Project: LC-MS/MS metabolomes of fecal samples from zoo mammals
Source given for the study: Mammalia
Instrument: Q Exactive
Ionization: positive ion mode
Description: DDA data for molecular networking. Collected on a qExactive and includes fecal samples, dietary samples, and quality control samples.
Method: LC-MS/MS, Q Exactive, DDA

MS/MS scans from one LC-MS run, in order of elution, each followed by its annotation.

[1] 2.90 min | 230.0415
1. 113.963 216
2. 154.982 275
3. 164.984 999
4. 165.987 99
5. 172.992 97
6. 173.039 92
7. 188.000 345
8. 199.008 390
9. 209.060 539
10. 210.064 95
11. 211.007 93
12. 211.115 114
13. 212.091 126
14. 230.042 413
Unassigned.

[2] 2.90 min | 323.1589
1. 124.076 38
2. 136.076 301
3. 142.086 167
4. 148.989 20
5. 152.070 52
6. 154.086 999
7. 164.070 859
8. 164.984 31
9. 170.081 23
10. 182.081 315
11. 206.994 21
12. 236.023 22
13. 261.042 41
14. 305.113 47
Fragment formulas: 164.070 C9H10NO2+, 154.086 C8H12NO2+. Composition C16H23N2O5+; not identified further.

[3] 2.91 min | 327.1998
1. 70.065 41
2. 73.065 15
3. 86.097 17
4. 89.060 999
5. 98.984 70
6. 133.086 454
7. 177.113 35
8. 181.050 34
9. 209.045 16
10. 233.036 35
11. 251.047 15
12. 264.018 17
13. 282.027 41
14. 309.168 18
C14H30O8, seen as [M+H]+; assigned to heptaethylene glycol, OCCOCCOCCOCCOCCOCCOCCO. Class: Organooxygen compounds.
Possible structures for C14H30O8 [M+H]+ (probability): heptaethylene glycol, OCCOCCOCCOCCOCCOCCOCCO: 97% | not listed: 3%

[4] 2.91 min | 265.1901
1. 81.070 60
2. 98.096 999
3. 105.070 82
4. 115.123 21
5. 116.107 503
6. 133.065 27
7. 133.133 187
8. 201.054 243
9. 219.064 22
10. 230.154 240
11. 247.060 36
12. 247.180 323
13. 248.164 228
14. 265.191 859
Composition C15H25N2O2+; not identified further. Class: Benzene and substituted derivatives.

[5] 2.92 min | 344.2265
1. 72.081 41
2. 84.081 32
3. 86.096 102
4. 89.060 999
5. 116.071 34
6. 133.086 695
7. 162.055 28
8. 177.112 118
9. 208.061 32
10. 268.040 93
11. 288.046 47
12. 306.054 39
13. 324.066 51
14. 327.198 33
C14H30O8, seen as [M+NH4]+; assigned to heptaethylene glycol, OCCOCCOCCOCCOCCOCCOCCO. Class: Organooxygen compounds.
Possible structures for C14H30O8 [M+NH4]+ (probability): heptaethylene glycol, OCCOCCOCCOCCOCCOCCOCCO: 92% | not listed: 8%

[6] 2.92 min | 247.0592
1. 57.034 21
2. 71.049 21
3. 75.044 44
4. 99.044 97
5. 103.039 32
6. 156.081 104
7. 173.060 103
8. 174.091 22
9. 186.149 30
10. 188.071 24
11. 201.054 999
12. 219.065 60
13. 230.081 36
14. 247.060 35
Peaks explained: 201.054 C12H9O3+, 173.060 C11H9O2+, 99.044 C5H7O2+. Tentative composition C13H11O5+.

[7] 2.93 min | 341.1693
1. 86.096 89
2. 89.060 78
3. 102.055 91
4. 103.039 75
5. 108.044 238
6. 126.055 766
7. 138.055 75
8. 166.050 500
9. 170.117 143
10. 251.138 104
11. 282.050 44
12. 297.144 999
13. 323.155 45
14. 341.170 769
Fragments: 297.144 C14H21N2O5+, 126.055 C6H8NO2+. Composition C16H25N2O6+; not identified further. Class: Carboxylic acids and derivatives.

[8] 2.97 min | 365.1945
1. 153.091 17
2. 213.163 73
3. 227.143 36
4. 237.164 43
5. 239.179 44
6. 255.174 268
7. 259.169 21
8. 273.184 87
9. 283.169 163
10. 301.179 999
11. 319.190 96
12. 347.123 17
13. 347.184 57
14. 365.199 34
Assigned ions: 319.190 C19H27O4+, 301.179 C19H25O3+, 283.169 C19H23O2+, 273.184 C18H25O2+, 255.174 C18H23O+, 213.163 C16H21+. C20H29O6+; most likely C20H28O6 as [M+H]+. No structure assigned. Class: Prenol lipids.
Possible structures for C20H28O6 [M+H]+ (probability): C=C1CC23CC1(O)CC(O)C2C1(C)CCCC(C)(C(=O)O)C1C3C(=O)O: 7% | Gibberellin A100, C=C1C(O)C23CC1(O)CCC2C1(C)CCCC(C)(C(=O)O)C1C3C(=O)O: 4% | Gibberellin A123, C=C1CC23CC1(O)C(O)CC2C1(C)CCCC(C)(C(=O)O)C1C3C(=O)O: 4% | not listed: 85%

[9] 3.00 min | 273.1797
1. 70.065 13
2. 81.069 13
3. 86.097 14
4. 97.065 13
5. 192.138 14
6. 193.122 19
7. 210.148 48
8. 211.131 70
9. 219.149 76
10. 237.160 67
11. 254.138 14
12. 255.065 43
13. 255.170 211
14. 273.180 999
Composition C13H25N2O4+; not identified further.

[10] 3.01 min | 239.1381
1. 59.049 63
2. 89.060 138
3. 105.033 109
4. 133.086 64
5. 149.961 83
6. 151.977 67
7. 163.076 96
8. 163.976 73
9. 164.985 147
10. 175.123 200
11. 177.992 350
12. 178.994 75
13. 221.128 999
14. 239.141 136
Fragments: 221.128 C12H17N2O2+, 175.123 C11H15N2+. Composition C12H19N2O3+; not identified further.

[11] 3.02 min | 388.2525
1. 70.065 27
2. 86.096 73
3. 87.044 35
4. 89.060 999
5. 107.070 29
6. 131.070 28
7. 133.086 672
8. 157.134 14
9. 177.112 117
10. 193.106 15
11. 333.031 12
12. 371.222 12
Assigned ions: 177.112 C8H17O4+, 133.086 C6H13O3+, 89.060 C4H9O2+. C16H34O9, seen as [M+NH4]+; assigned to Octaethylene glycol, OCCOCCOCCOCCOCCOCCOCCOCCO. Class: Organooxygen compounds.
Possible structures for C16H34O9 [M+NH4]+ (probability): Octaethylene glycol, OCCOCCOCCOCCOCCOCCOCCOCCO: 91% | not listed: 9%

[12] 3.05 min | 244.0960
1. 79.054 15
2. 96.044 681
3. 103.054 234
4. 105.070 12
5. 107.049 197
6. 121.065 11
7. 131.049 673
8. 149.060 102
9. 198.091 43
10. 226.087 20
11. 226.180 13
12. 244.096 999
Fragment formulas: 131.049 C9H7O+, 107.049 C7H7O+, 103.054 C8H7+, 96.044 C5H6NO+. Composition C14H14NO3+; not identified further. Class: Phenylpropanoic acids.
Possible structures for C14H14NO3 [M]+ (probability): 2-(3-hydroxypyridin-1-ium-1-yl)-3-phenylpropanoate, O=C(O)C(Cc1ccccc1)[n+]1cccc(O)c1: 30% | not listed: 70%

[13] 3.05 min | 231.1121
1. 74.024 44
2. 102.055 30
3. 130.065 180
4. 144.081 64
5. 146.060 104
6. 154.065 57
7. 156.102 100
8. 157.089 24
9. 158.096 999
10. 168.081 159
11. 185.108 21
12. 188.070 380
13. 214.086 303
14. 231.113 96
Tetrahydroharman-3-carboxylic acid, C13H14N2O2, [M+H]+, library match (level 2). SMILES CC1NC(C(=O)O)Cc2c1[nH]c1ccccc21. Belongs to Alkaloids and derivatives > Harmala alkaloids.

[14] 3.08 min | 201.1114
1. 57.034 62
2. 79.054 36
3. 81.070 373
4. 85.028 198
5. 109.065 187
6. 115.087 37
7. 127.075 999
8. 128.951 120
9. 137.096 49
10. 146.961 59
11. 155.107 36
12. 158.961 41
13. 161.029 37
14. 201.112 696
Composition C10H17O4+; not identified further.

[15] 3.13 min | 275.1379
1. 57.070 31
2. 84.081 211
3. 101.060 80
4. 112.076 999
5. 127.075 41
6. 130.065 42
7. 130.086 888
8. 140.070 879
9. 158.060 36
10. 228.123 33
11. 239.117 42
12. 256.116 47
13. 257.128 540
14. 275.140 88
C15H19N2O3+; most likely C15H18N2O3 as [M+H]+. No structure assigned.
Possible structures for C15H18N2O3 [M+H]+ (probability): O=C(O)CCCCNCC(=O)c1c[nH]c2ccccc12 (in silico): 10% | not listed: 90%

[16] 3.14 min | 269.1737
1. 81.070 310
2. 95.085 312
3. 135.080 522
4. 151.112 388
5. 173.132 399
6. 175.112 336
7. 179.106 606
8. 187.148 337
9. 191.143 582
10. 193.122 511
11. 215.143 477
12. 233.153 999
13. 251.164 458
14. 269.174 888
C15H25O4+; most likely C15H24O4 as [M+H]+. No structure assigned.
Possible structures for C15H24O4 [M+H]+ (probability): Deoxydihydro-artemisinin, CC1CCC2C(C)C(O)OC3OC4(C)CCC1C32O4: 10% | CC1CCC2C(C)COC3OC4(C)CCC1C32OO4: 3% | not listed: 87%

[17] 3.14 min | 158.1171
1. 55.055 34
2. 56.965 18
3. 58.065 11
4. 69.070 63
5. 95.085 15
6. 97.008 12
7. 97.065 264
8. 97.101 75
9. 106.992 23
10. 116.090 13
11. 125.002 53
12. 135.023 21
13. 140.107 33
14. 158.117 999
Fragment formulas: 97.101 C7H13+, 97.065 C6H9O+, 69.070 C5H9+, 55.055 C4H7+. Composition C8H16NO2+; not identified further.

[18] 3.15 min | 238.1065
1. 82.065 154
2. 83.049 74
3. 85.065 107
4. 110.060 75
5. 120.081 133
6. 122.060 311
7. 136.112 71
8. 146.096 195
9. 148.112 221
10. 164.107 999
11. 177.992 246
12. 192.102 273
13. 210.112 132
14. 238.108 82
C12H16NO4+; most likely C12H15NO4 as [M+H]+. No structure assigned.

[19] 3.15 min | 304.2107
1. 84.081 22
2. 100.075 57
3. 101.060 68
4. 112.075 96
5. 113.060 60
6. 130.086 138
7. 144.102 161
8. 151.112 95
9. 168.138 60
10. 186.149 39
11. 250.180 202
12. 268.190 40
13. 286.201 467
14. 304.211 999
Fragments: 286.201 C15H28NO4+, 250.180 C15H24NO2+. C15H30NO5+; most likely C15H29NO5 as [M+H]+. No structure assigned.

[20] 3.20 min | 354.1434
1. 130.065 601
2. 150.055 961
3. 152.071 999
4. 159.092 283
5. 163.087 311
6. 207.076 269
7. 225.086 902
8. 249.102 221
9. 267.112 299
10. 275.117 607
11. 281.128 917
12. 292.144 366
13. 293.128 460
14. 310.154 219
Peaks explained: 281.128 C17H17N2O2+, 275.117 C18H15N2O+, 225.086 C10H13N2O4+, 152.071 C8H10NO2+, 150.055 C8H8NO2+, 130.065 C9H8N+. C19H20N3O4+; most likely C19H19N3O4 as [M+H]+. No structure assigned.
Possible structures for C19H19N3O4 [M+H]+ (probability): Cc1ncc(CO)c(C2NC(C(=O)O)Cc3c2[nH]c2ccccc32)c1O: 46% | Cc1ncc(CO)c(C=NC(Cc2c[nH]c3ccccc23)C(=O)O)c1O: 9% | O=C(O)C1=CC(=CC=NC(Cc2c[nH]c3ccccc23)C(=O)O)CCN1: 3% | not listed: 42%

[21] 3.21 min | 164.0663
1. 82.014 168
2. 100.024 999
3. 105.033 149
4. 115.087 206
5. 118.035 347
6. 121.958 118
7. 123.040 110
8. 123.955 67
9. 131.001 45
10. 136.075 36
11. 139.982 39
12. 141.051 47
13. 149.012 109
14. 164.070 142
Not annotated.

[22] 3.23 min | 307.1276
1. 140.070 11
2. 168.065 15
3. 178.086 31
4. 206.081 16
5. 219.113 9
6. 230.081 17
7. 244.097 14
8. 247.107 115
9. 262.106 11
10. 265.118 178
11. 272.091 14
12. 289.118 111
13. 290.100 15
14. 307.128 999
Fragment formulas: 289.118 C15H17N2O4+, 265.118 C13H17N2O4+, 247.107 C13H15N2O3+, 230.081 C13H12NO3+, 206.081 C11H12NO3+, 178.086 C10H12NO2+. C15H19N2O5+; most likely C15H18N2O5 as [M+H]+. No structure assigned.

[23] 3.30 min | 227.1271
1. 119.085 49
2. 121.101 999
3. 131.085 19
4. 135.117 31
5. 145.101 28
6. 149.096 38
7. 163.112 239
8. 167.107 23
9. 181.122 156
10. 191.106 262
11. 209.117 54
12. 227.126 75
Main product ions: 191.106 C12H15O2+, 181.122 C11H17O2+, 163.112 C11H15O+, 121.101 C9H13+. C12H19O4+; most likely C12H18O4 as [M+H]+. No structure assigned.
Possible structures for C12H18O4 [M+H]+ (probability): 12-hydroxyjasmonic acid, O=C(O)CC1CCC(=O)C1CC=CCCO: 14% | 5-[4-(5-oxooxolan-2-yl)butyl]oxolan-2-one, O=C1CCC(CCCCC2CCC(=O)O2)O1: 14% | not listed: 72%

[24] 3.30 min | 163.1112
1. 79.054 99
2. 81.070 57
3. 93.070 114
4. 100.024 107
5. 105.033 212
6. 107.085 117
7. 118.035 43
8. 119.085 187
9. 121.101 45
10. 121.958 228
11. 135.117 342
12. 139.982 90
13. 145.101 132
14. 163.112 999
Composition C11H15O+; not identified further. May be an in-source fragment.

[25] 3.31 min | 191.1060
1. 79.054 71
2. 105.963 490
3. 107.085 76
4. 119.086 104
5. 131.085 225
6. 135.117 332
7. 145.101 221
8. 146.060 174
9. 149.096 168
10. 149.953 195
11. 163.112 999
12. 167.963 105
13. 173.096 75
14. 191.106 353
Composition C12H15O2+; not identified further.

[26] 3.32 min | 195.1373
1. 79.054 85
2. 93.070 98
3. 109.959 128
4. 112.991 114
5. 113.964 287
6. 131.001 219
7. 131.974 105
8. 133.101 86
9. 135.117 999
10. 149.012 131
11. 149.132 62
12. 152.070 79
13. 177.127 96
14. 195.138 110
Composition C12H19O2+; not identified further.

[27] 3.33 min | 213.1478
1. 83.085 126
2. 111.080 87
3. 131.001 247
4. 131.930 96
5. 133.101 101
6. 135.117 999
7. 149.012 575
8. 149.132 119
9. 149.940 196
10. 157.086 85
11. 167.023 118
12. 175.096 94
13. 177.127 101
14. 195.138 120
C12H21O3+; most likely C12H20O3 as [M+H]+. No structure assigned.
Possible structures for C12H20O3 [M+H]+ (probability): cucurbic acid, CCC=CCC1C(O)CCC1CC(=O)O: 16% | not listed: 84%

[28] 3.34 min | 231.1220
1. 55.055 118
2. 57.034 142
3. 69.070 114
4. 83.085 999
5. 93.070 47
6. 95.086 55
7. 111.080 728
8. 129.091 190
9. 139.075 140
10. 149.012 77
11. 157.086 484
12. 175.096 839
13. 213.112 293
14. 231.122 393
Composition C11H19O5+; not identified further.
Possible structures for C11H18O5 [M+H]+ (probability): 8-(oxiran-2-ylmethoxy)-8-oxooctanoic acid, O=C(O)CCCCCCC(=O)OCC1CO1: 24% | O=C1CCCCCCC(=O)OC(CO)CO1 (in silico): 3% | not listed: 73%

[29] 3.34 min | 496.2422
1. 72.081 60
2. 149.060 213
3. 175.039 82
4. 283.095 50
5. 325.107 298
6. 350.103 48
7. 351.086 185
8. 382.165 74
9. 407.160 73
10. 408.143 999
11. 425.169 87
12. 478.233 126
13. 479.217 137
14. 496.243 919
Fragment formulas: 408.143 C23H22NO6+, 351.086 C20H15O6+, 325.107 C19H17O5+, 149.060 C9H9O2+. C27H34N3O6+; most likely C27H33N3O6 as [M+H]+. No structure assigned.
Possible structures for C27H33N3O6 [M+H]+ (probability): COc1ccc2cc1Oc1cc(cc(OC)c1O)C=CC(=O)NCCCCNCCCNC(=O)C=C2: 7% | COc1cc2ccc1Oc1cc(cc(OC)c1O)C=CC(=O)NCCCCNCCCNC(=O)C=C2 (in silico): 5% | COc1c2ccc(c1OC)Oc1cc(ccc1O)C=CC(=O)NCCCNCCCCNC(=O)C=C2: 4% | not listed: 84%

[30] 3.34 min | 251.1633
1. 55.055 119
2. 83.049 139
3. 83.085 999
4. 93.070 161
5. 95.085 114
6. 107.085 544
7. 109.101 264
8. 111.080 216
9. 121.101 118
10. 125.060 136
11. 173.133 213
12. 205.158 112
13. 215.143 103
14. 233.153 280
Fragment formulas: 233.153 C15H21O2+, 109.101 C8H13+, 107.085 C8H11+, 83.085 C6H11+. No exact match. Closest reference: 2-(6-hydroxy-6-methyloctyl)-2H-furan-5-one, CCC(C)(O)CCCCCC1C=CC(=O)O1 ([M+H-H2O]+ 209.1536), shifted by +42.0106 (+C2H2O). (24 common, 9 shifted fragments) Ion formula C15H23O3+. The formula is firmer than the structure.

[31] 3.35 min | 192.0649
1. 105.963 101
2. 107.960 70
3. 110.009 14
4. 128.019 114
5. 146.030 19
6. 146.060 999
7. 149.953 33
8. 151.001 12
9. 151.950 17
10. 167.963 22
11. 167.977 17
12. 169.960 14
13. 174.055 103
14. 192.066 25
C10H10NO3+; most likely C10H9NO3 as [M+H]+. No structure assigned. Class: Indoles and derivatives.
Possible structures for C10H9NO3 [M+H]+ (probability): 5-hydroxyindole-3-acetic acid, O=C(O)Cc1c[nH]c2ccc(O)cc12: 21% | (2-oxo-2,3-dihydro-1H-indol-3-yl)acetic acid, O=C(O)CC1C(O)=Nc2ccccc21: 9% | not listed: 70%

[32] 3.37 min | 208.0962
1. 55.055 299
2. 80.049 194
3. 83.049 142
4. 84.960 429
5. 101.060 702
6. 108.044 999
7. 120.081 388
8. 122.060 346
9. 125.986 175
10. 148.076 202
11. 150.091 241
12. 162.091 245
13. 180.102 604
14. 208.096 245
Peaks explained: 180.102 C10H14NO2+, 108.044 C6H6NO+, 101.060 C5H9O2+. Composition C11H14NO3+; not identified further.
Possible structures (probability): 5-[2-formyl-5-(hydroxymethyl)pyrrol-1-yl]pentanoic acid, O=Cc1ccc(CO)n1CCCCC(=O)O as [M+H-H2O]+ (in silico): 6% | CC(C)C1C(=O)OCc2ccc(C=O)n21 as [M+H]+: 6% | CC(CC(=O)O)Cn1c(C=O)ccc1CO as [M+H-H2O]+ (in silico): 3% | not listed: 85%

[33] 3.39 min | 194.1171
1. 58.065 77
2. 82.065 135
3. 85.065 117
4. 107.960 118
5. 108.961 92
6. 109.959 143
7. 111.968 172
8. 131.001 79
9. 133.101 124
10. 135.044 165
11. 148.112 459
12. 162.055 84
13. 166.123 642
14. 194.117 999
Peaks explained: 166.123 C10H16NO+, 148.112 C10H14N+. Composition C11H16NO2+; not identified further.
